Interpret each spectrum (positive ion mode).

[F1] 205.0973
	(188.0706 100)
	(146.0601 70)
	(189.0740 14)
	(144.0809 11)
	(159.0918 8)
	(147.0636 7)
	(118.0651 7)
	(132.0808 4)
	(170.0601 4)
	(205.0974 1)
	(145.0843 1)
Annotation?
C11H12N2O2, seen as [M+H]+. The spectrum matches Tryptophan, NC(Cc1c[nH]c2ccccc12)C(=O)O (MSI level 2). The spectrum does not separate it from O=C(O)CNCc1c[nH]c2ccccc12. Retention time: 60 s.

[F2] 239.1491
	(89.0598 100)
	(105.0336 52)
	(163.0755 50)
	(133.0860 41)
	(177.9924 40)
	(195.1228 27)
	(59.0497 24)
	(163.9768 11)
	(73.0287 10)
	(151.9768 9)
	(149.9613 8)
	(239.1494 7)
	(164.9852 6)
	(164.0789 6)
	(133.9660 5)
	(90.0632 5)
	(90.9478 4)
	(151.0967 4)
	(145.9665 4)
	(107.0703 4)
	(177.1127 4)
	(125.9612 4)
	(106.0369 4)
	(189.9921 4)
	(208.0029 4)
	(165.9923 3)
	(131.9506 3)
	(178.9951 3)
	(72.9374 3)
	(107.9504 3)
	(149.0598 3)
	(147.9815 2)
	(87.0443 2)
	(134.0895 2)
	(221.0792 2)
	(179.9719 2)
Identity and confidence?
Ion formula C10H23O6+; adduct and structure open. Possibly formed in the source. Estimated probability 0.97. Retention time: 59 s.

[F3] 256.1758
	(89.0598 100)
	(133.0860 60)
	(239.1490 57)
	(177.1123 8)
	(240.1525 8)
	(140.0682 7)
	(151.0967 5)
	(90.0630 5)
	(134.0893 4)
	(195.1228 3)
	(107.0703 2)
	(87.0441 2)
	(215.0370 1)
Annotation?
C10H22O6, seen as [M+NH4]+; assigned to pentaethylene glycol, OCCOCCOCCOCCOCCO. Likely class: Organooxygen compounds. Estimated probability 0.91. Retention time: 61 s.
Possible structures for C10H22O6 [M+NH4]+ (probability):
0.91 pentaethylene glycol, OCCOCCOCCOCCOCCO
0.09 something else

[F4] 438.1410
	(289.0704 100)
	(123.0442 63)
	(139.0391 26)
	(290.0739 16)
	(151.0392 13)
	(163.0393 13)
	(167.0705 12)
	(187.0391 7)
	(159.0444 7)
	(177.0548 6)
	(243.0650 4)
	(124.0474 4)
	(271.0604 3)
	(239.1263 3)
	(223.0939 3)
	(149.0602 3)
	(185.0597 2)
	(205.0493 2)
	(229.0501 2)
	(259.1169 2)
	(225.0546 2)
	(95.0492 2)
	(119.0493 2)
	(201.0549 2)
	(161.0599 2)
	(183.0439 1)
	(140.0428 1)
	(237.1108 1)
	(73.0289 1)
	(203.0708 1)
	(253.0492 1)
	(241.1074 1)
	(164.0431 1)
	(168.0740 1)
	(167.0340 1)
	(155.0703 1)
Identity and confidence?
Likely formula C20H20O10 ([M+NH4]+, ion C20H24NO10+). Estimated probability 0.99. Retention time: 91 s.

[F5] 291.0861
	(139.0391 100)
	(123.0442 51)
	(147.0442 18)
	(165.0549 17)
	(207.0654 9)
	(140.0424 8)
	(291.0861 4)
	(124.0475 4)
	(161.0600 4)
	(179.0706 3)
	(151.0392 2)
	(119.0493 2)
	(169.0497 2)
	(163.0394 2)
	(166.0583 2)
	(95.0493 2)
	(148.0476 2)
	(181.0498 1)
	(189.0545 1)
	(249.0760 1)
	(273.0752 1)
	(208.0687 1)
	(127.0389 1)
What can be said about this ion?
Level 2: epicatechin | C15H14O6 | [M+H]+ | Oc1cc(O)c2c(c1)OC(c1ccc(O)c(O)c1)C(O)C2 Could also be 3`,4,4`,5,7-Pentahydroxyflavan (Oc1cc(O)c2c(c1)OC(c1ccc(O)c(O)c1)CC2O). Belongs to Phenylpropanoids and polyketides / Flavonoids. Retention time: 91 s.

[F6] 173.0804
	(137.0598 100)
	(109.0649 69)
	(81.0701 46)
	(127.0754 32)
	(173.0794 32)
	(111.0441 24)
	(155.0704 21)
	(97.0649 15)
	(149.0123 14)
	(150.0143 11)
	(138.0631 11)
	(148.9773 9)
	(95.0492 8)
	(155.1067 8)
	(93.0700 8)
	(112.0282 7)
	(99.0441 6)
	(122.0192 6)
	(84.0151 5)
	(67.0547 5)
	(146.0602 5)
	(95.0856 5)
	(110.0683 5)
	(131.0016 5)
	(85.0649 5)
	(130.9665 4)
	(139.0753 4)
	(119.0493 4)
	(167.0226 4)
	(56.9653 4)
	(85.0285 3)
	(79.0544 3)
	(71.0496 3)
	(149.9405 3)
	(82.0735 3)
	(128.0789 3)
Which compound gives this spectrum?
Ion formula C8H13O4+; adduct and structure open. Estimated probability 1.00. Retention time: 82 s.

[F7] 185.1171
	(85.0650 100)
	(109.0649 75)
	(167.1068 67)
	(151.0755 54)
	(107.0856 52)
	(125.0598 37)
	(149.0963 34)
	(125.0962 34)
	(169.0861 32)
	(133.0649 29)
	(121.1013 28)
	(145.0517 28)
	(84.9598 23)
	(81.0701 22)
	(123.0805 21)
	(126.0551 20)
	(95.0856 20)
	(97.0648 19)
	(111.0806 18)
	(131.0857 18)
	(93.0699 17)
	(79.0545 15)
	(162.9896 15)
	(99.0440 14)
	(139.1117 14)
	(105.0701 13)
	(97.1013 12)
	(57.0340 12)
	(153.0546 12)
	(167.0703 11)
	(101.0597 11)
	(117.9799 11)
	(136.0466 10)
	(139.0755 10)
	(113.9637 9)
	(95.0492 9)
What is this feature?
Ion formula C10H17O3+; adduct and structure open. Estimated probability 0.99. Retention time: 79 s.

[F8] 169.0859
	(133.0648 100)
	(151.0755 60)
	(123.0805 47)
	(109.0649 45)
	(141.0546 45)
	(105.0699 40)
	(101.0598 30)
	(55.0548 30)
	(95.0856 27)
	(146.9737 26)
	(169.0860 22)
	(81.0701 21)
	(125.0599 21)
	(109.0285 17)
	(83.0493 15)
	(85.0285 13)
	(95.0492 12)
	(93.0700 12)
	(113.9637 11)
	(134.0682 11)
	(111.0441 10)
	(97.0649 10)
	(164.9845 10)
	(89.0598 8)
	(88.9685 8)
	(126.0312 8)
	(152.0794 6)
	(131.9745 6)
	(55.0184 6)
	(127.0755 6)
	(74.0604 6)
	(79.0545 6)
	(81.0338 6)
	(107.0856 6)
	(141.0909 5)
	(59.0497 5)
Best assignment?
Ion formula C9H13O3+; adduct and structure open. Estimated probability 1.00. Retention time: 79 s.

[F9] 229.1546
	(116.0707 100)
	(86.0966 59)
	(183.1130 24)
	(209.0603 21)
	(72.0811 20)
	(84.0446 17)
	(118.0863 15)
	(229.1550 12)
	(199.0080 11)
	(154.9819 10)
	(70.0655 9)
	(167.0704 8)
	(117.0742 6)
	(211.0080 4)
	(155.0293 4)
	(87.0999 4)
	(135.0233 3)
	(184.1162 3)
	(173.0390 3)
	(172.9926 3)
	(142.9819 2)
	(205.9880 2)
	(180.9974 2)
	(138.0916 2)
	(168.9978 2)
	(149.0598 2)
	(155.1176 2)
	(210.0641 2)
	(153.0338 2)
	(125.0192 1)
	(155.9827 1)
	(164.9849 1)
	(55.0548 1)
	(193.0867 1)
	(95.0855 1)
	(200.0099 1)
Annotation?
Likely formula C11H20N2O3 ([M+H]+, ion C11H21N2O3+). Likely class: Carboxylic acids and derivatives. Estimated probability 0.94. Retention time: 61 s.
Possible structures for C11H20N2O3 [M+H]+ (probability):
0.18 Leucylproline, CC(C)CC(N)C(=O)N1CCCC1C(=O)O
0.12 H-Ile-Pro-OH, CCC(C)C(N)C(=O)N1CCCC1C(=O)O
0.70 something else

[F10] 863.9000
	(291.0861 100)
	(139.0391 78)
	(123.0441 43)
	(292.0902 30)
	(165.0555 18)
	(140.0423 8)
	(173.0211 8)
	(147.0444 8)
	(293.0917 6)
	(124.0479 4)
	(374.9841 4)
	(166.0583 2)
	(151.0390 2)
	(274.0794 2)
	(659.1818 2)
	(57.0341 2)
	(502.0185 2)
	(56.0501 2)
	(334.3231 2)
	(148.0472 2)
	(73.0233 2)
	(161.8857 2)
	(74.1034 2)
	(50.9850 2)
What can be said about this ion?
No annotation. Retention time: 89 s.

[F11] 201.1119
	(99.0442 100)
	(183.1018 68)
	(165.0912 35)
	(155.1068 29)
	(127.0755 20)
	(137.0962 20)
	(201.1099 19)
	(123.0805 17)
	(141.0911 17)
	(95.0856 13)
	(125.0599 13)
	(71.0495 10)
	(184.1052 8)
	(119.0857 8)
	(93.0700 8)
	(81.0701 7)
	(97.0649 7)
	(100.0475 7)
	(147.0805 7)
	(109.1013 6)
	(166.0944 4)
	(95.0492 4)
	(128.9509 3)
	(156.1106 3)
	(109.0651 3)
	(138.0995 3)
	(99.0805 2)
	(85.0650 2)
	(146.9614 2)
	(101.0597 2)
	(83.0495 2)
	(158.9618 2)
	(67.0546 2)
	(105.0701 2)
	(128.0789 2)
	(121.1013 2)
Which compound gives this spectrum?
Ion formula C10H17O4+; adduct and structure open. Estimated probability 1.00. Retention time: 91 s.

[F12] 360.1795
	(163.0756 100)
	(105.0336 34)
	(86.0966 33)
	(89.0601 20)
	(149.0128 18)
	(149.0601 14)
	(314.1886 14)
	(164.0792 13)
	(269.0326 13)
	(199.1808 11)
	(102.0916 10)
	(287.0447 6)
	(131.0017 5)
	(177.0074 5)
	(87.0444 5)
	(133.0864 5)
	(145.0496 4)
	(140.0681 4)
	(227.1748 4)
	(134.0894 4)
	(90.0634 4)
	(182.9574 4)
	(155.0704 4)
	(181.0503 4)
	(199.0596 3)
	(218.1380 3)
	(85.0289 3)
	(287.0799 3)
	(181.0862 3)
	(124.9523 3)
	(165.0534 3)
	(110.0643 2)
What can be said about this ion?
Ion formula C20H26NO5+; adduct and structure open. Estimated probability 0.91. Retention time: 87 s.

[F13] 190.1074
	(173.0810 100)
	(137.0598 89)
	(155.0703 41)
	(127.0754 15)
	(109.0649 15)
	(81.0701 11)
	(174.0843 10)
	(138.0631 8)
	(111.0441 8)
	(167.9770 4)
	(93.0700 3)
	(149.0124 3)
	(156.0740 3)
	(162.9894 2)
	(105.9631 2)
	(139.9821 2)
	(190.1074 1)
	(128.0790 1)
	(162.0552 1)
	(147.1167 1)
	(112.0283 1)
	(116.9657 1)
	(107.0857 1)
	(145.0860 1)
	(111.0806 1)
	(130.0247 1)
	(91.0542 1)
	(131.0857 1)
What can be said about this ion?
Ion formula C8H16NO4+; adduct and structure open. Estimated probability 1.00. Retention time: 83 s.

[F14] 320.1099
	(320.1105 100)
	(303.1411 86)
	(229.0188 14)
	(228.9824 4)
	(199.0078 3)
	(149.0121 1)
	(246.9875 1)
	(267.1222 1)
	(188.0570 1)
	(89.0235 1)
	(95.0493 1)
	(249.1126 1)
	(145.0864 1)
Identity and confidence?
Unassigned. Retention time: 86 s.

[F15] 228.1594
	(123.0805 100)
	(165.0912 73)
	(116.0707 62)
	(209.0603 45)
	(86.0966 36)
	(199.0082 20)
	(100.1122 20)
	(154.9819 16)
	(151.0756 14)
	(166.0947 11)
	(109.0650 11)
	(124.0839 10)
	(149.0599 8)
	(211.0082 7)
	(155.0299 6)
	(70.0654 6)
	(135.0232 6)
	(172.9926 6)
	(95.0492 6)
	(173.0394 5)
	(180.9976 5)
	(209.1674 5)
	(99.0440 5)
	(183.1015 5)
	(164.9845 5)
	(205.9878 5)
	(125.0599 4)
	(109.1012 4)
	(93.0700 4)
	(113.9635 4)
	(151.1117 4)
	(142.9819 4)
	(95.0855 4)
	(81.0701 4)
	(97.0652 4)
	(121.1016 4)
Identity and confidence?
Ion formula C12H22NO3+; adduct and structure open. Estimated probability 1.00. Retention time: 84 s.

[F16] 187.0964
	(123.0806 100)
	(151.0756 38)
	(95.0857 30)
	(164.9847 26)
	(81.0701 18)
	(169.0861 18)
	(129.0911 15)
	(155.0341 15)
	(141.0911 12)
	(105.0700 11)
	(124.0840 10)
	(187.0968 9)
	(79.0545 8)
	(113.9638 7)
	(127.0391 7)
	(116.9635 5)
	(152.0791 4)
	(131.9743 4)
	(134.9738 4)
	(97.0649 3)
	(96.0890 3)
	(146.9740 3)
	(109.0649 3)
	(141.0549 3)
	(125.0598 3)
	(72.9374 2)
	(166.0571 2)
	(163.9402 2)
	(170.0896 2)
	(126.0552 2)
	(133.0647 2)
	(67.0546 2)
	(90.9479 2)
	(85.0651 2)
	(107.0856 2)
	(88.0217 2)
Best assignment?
Likely formula C9H14O4 ([M+H]+, ion C9H15O4+). Estimated probability 0.80. Retention time: 90 s.

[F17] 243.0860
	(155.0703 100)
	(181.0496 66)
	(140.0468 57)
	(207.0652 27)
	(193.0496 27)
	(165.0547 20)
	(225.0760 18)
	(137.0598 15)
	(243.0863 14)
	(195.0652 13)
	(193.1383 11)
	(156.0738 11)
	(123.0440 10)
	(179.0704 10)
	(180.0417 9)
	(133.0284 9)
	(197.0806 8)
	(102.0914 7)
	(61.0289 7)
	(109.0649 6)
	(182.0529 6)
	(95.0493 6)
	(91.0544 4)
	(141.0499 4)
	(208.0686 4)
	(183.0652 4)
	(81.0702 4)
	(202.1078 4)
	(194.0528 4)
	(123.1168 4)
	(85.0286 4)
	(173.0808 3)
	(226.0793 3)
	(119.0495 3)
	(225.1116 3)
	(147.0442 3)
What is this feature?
Likely formula C11H14O6 ([M+H]+, ion C11H15O6+). Likely class: Organooxygen compounds. Estimated probability 0.98. Retention time: 79 s.
Possible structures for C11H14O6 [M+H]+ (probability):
0.48 2,3-dihydroxy-1-(4-hydroxy-3,5-dimethoxyphenyl)propan-1-one, COc1cc(C(=O)C(O)CO)cc(OC)c1O
0.04 methyl 2-hydroxy-2-(4-hydroxy-3,5-dimethoxyphenyl)acetate, COC(=O)C(O)c1cc(OC)c(O)c(OC)c1
0.48 something else

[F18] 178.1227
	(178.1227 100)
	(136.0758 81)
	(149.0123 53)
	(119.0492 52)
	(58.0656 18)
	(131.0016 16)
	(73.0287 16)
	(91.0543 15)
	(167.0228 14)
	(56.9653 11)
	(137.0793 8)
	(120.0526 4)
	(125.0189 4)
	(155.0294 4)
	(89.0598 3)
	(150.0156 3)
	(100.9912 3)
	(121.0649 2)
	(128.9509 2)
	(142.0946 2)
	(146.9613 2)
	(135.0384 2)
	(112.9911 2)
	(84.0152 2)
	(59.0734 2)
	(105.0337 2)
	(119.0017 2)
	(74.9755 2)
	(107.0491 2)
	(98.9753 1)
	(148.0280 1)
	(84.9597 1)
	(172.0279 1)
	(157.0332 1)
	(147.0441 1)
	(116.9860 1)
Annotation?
Ion formula C11H16NO+; adduct and structure open. Estimated probability 1.00. Retention time: 77 s.
Possible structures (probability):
0.16 Deterenol, CC(C)NCC(O)c1ccc(O)cc1 as [M+H-H2O]+
0.09 trimethyl(phenacyl)azanium, C[N+](C)(C)CC(=O)c1ccccc1 as [M]+
0.75 something else

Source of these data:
Sample origin: Homo sapiens
Mass spectrometer: Q Exactive
Extract: ethanol-water (9:1)
Time: day 5
Method: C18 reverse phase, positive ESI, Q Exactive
Material: feces
Keywords: SEED, untargeted metabolomics, fecal
Accession: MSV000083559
